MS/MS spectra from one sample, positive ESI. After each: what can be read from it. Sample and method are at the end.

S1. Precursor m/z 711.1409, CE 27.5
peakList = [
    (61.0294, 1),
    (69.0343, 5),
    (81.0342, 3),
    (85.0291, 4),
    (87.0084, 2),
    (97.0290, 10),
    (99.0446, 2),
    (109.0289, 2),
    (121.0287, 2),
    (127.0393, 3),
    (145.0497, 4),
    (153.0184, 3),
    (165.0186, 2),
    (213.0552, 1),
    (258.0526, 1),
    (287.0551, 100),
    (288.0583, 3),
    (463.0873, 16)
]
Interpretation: C30H31O20+; most likely C30H30O20 as [M+H]+. No structure assigned. Class: Flavonoids. Estimated probability 0.98.
Peak assignments: 69.0343 = C4H5O+; 85.0291 = C4H5O2+; 97.0290 = C5H5O2+; 287.0551 = C15H11O6+; 463.0873 = C21H19O12+

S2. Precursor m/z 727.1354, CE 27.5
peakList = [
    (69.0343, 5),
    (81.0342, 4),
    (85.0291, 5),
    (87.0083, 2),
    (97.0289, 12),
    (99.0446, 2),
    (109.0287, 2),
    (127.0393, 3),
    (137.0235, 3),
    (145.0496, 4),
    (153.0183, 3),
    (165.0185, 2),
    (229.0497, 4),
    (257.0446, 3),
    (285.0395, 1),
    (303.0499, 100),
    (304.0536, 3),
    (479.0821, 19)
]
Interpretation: C30H31O21+; most likely C30H30O21 as [M+H]+. No structure assigned. Class: Flavonoids. Estimated probability 0.86.
Peak assignments: 69.0343 = C4H5O+; 85.0291 = C4H5O2+; 97.0289 = C5H5O2+; 145.0496 = C6H9O4+; 229.0497 = C13H9O4+; 303.0499 = C15H11O7+; 479.0821 = C21H19O13+

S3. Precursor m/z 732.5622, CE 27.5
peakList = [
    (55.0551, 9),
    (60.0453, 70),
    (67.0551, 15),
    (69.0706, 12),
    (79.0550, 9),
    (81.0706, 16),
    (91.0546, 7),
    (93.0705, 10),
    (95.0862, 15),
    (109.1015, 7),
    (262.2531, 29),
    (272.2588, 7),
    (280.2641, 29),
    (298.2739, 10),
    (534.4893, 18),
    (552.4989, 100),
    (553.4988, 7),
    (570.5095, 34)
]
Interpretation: C40H78NO10+; most likely C40H77NO10 as [M+H]+. No structure assigned. Class: Sphingolipids. Estimated probability 0.97.
Peak assignments: 55.0551 = C4H7+; 60.0453 = C2H6NO+; 67.0551 = C5H7+; 69.0706 = C5H9+; 79.0550 = C6H7+; 81.0706 = C6H9+; 91.0546 = C7H7+; 93.0705 = C7H9+; 95.0862 = C7H11+; 109.1015 = C8H13+; 262.2531 = C18H32N+; 272.2588 = C16H34NO2+; 280.2641 = C18H34NO+; 298.2739 = C18H36NO2+; 534.4893 = C34H64NO3+; 552.4989 = C34H66NO4+; 553.4988 = C38H65O2+; 570.5095 = C34H68NO5+

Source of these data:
Organism listed for the study: Allium macrostemon
Mass spectrometer: Q Exactive
Project: Reference metabolome of Allium macrostemon, several tissues, redundant spectra removed
